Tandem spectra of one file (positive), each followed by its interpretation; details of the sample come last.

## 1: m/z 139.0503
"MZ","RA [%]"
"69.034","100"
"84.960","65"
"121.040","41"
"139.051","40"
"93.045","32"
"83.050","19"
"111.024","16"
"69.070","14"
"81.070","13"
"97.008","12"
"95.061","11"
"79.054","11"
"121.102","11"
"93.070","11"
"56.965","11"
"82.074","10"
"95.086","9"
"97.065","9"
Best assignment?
C6H7N2O2+; most likely C6H6N2O2 as [M+H]+. No structure assigned. RT 1.4 min. Energy setting: 35.
Possible structures for C6H6N2O2 [M+H]+ (probability): 0.44 Urocanic acid, O=C(O)C=Cc1cnc[nH]1 | 0.10 2-(1H-pyrimidin-6-ylidene)acetic acid, O=C(O)C=C1C=CN=CN1 | 0.03 2-cyanoethyl-isoxazolin-5-one, N#CCCC1=NOC(=O)C1 | 0.03 1H-1,4-diazepine-7-carboxylic acid, O=C(O)C1=CC=NC=CN1 | 0.03 3-imino-4H-pyridine-2-carboxylic acid, N=C1CC=CN=C1C(=O)O | 0.37 other

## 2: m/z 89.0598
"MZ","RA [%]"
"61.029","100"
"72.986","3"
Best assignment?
Ion formula C4H9O2+; adduct and structure open. RT 1.6 min. Energy setting: 35.

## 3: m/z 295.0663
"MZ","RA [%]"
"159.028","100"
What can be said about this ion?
Ion formula C10H8N8NaO2+; adduct and structure open. Another ion of the same compound would help confirm this. RT 1.7 min. Energy setting: 35.

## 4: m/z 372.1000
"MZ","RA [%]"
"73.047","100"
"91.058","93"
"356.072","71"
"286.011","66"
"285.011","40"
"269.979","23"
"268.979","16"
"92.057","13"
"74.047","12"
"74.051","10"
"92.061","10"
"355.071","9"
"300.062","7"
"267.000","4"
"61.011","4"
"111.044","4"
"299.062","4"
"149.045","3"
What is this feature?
Not annotated. RT 1.9 min. Energy setting: 35.

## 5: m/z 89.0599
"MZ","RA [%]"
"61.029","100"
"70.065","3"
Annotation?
Ion formula C4H9O2+; adduct and structure open. RT 2.1 min. Energy setting: 35.
Possible structures for C4H8O2 [M+H]+ (probability): 0.08 Ethyl acetate, CCOC(C)=O | 0.04 Isopropyl formate, CC(C)OC=O | 0.88 other

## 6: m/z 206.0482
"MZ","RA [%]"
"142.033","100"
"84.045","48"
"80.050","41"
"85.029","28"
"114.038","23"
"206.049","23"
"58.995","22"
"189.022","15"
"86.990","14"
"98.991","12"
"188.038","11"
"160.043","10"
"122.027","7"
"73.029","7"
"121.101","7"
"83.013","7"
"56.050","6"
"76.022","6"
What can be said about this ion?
Main product ions: 142.033 C6H8NOS+, 84.045 C4H6NO+, 80.050 C5H6N+. C7H12NO4S+; most likely C7H11NO4S as [M+H]+. No structure assigned. RT 2.2 min. Energy setting: 35.
Possible structures for C7H11NO4S [M+H]+ (probability): 0.17 4-[[(1R)-1-carboxy-2-sulfanylethyl]amino]but-2-enoic acid, O=C(O)C=CCNC(CS)C(=O)O | 0.13 O=C(O)CCC1NC(C(=O)O)CS1 (in silico) | 0.04 4-[(2R)-2-amino-2-carboxyethyl]sulfanylbut-2-enoic acid, NC(CSCC=CC(=O)O)C(=O)O | 0.66 other

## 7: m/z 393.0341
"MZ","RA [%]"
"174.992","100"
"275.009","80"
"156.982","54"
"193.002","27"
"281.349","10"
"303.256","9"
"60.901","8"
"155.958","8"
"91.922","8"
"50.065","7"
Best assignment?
Not annotated. RT 2.3 min. Energy setting: 35.

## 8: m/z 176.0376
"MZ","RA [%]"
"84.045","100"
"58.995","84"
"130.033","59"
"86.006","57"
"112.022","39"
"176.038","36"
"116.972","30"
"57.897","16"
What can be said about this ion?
Ion formula C6H10NO3S+; adduct and structure open. Likely class: Carboxylic acids and derivatives. RT 2.9 min. Energy setting: 35.
Possible structures for C6H9NO3S [M+H]+ (probability): 0.26 2-acetyl-1,3-thiazolidine-4-carboxylic acid, CC(=O)C1NC(C(=O)O)CS1 | 0.05 O=CCC1NC(C(=O)O)CS1 (in silico) | 0.03 O=CC=CNC(CS)C(=O)O (in silico) | 0.66 other

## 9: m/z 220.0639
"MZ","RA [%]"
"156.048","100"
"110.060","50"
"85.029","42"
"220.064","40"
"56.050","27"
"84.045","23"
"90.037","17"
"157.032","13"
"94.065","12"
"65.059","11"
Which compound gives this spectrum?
C8H14NO4S+; most likely C8H13NO4S as [M+H]+. No structure assigned. RT 3.2 min. Energy setting: 35.
Possible structures for C8H13NO4S [M+H]+ (probability): 0.17 O=C(O)C=CCNC(CCS)C(=O)O (in silico) | 0.03 O=C(O)CCC1NC(C(=O)O)CCS1 (in silico) | 0.80 other

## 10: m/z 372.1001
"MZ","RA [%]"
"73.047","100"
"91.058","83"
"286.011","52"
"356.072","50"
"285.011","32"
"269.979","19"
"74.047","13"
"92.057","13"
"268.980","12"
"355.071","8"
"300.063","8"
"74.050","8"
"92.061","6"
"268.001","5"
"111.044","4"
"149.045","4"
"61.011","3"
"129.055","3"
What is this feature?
Unknown. RT 4.2 min. Energy setting: 35.

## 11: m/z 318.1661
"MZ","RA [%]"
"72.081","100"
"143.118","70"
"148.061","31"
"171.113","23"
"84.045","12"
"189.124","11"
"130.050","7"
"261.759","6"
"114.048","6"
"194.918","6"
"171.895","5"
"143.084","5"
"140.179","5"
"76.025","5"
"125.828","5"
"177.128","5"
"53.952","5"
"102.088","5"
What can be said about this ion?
Fragments: 171.113 C8H15N2O2+, 148.061 C5H10NO4+, 143.118 C7H15N2O+, 72.081 C4H10N+. C13H24N3O6+; most likely C13H23N3O6 as [M+H]+. No structure assigned. RT 4.4 min. Energy setting: 35.
Possible structures for C13H23N3O6 [M+H]+ (probability): 0.47 Ala-Val-Glu, CC(N)C(=O)NC(C(=O)NC(CCC(=O)O)C(=O)O)C(C)C | 0.53 other

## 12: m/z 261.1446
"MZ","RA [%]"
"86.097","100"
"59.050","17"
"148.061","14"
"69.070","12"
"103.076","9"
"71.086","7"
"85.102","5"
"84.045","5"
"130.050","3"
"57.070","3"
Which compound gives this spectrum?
Fragments: 148.061 C5H10NO4+, 86.097 C5H12N+, 59.050 C3H7O+. C11H21N2O5+; most likely C11H20N2O5 as [M+H]+. No structure assigned. Likely class: Carboxylic acids and derivatives. RT 4.8 min. Energy setting: 35.
Possible structures for C11H20N2O5 [M+H]+ (probability): 0.15 Isoleucylglutamate, CCC(C)C(N)C(=O)NC(CCC(=O)O)C(=O)O | 0.14 Leu-Glu, CC(C)CC(N)C(=O)NC(CCC(=O)O)C(=O)O | 0.71 other

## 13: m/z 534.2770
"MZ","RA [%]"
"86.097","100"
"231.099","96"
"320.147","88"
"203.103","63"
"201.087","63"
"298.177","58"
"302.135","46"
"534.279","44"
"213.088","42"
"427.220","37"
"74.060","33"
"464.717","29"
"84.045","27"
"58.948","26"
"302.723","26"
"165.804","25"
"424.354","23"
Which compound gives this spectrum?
C22H40N5O10+; most likely C22H39N5O10 as [M+H]+. No structure assigned. RT 5.2 min. Energy setting: 35.

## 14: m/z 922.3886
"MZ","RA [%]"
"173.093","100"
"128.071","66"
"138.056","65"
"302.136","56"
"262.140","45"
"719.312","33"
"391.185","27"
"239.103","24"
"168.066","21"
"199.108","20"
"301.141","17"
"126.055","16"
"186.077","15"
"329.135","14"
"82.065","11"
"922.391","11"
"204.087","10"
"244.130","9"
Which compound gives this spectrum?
Peaks explained: 302.136 C12H20N3O6+, 173.093 C7H13N2O3+, 138.056 C7H8NO2+, 128.071 C6H10NO2+. [M+H]+ of C37H59N7O20. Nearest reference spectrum (NAG)(anNAM)-AemA, CC(=O)NC1C(OC2C3COC(O3)C(NC(C)=O)C2OC(C)C(=O)NC(C)C(=O)NC(CCC(=O)NC(CCCC(N)C(=O)O)C(=O)NC(C)C(=O)O)C(=O)O)OC(CO)C(O)C1O; the fit is partial, so an isomer is as likely. RT 5.3 min. Energy setting: 35.

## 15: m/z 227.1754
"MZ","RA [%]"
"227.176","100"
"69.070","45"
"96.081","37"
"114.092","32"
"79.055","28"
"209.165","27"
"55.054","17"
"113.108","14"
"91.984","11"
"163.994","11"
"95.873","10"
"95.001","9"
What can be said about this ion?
Ion formula C12H23N2O2+; adduct and structure open. RT 5.6 min. Energy setting: 35.

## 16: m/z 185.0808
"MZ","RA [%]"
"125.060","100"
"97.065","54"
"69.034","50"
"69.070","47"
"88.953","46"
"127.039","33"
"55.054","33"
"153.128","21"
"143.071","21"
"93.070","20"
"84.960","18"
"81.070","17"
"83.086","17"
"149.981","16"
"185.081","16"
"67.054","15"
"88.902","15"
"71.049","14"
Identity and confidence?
Ion formula C9H13O4+; adduct and structure open. RT 6.0 min. Energy setting: 35.

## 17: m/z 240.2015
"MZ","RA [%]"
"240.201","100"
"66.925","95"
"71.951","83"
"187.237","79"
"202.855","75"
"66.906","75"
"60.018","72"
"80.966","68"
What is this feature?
No annotation. RT 7.3 min. Energy setting: 35.

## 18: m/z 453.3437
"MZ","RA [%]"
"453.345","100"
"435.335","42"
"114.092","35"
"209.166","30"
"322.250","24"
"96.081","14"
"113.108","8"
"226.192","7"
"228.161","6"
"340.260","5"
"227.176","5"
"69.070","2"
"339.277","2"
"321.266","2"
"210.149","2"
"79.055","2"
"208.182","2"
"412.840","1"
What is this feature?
Ion formula C24H45N4O4+; adduct and structure open. Likely class: Lactams. RT 7.8 min. Energy setting: 35.

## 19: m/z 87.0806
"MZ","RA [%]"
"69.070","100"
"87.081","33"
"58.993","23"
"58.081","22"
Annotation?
Ion formula C5H11O+; adduct and structure open. RT 8.0 min. Energy setting: 35.
Possible structures for C5H10O [M+H]+ (probability): 0.14 Cyclopentanol, OC1CCCC1 | 0.06 2-methyl-3-buten-2-ol, C=CC(C)(C)O | 0.03 2-Methyltetrahydrofuran, CC1CCCO1 | 0.77 other

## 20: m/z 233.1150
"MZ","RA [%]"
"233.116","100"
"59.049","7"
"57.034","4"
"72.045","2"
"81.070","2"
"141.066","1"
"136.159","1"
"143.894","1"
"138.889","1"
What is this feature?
Ion formula C12H18NaO3+; adduct and structure open. Another ion of the same compound would help confirm this. RT 8.7 min. Energy setting: 35.

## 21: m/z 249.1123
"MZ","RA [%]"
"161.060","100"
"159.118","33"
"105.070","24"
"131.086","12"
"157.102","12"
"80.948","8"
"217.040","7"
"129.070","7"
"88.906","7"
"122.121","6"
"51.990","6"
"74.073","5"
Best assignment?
C14H17O4+; most likely C14H16O4 as [M+H]+. No structure assigned. RT 8.8 min. Energy setting: 35.

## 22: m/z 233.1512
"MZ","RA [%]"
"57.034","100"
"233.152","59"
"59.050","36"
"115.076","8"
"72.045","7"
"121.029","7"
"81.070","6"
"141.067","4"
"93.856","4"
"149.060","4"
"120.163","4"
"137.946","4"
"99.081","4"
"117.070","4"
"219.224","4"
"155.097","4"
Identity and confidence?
Ion formula C13H22NaO2+; adduct and structure open. Another ion of the same compound would help confirm this. RT 9.2 min. Energy setting: 35.

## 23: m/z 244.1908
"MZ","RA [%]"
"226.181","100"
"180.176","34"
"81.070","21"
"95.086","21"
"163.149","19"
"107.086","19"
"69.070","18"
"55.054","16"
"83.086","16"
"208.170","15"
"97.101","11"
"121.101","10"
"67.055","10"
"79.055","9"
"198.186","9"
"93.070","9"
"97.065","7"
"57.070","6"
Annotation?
Fragments: 226.181 C13H24NO2+, 180.176 C12H22N+, 81.070 C6H9+. C13H26NO3+; most likely C13H25NO3 as [M+H]+. No structure assigned. Likely class: Fatty Acyls. RT 9.2 min. Energy setting: 35.
Possible structures for C13H25NO3 [M+H]+ (probability): 0.21 13-amino-13-oxotridecanoic acid, NC(=O)CCCCCCCCCCCC(=O)O (in silico) | 0.79 other

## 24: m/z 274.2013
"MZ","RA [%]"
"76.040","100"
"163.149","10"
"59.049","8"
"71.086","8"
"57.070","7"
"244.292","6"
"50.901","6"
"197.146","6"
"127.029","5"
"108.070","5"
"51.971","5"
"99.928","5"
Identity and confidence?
C14H28NO4+; most likely C14H27NO4 as [M+H]+. No structure assigned. RT 9.2 min. Energy setting: 35.

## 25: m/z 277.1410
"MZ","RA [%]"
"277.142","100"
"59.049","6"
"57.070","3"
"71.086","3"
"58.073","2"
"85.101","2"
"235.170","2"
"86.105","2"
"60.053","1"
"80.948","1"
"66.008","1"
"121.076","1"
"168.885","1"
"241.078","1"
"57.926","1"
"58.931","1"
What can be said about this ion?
Ion formula C14H22NaO4+; adduct and structure open. Another ion of the same compound would help confirm this. RT 9.3 min. Energy setting: 35.

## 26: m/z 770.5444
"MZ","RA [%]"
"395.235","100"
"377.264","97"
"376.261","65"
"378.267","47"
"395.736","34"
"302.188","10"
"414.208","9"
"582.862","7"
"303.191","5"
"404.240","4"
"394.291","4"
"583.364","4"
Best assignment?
Not annotated. RT 9.5 min. Energy setting: 35.

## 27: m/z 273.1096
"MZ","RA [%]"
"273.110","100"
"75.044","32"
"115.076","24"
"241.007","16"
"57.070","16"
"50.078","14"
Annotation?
C14H18NaO4+; most likely C14H18O4 as [M+Na]+. No structure assigned. Another ion of the same compound would help confirm this. RT 9.6 min. Energy setting: 35.

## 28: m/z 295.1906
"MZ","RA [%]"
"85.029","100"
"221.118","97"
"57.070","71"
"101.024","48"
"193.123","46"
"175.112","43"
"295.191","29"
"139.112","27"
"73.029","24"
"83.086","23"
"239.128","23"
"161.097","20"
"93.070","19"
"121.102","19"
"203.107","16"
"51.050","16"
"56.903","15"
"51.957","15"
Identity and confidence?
C17H27O4+; most likely C17H26O4 as [M+H]+. No structure assigned. RT 9.6 min. Energy setting: 35.

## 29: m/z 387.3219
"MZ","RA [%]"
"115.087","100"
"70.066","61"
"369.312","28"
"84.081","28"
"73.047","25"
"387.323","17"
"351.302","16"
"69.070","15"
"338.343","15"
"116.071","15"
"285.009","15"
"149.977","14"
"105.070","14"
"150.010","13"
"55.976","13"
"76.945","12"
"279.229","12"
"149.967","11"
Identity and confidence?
Ion formula C21H43N2O4+; adduct and structure open. RT 10.0 min. Energy setting: 35.

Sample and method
Organism or sample type: Vibrio cholerae
Acquired on: Thermo Fusion Orbitrap
Study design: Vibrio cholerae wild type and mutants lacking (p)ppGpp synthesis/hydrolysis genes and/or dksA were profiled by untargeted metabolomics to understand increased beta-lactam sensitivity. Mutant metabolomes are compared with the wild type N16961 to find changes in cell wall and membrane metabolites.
Sample: material: bacterial cells; method: rp pos; strain: N16961 background; sample source: Bacterial origin; factor: mutanat
Dataset: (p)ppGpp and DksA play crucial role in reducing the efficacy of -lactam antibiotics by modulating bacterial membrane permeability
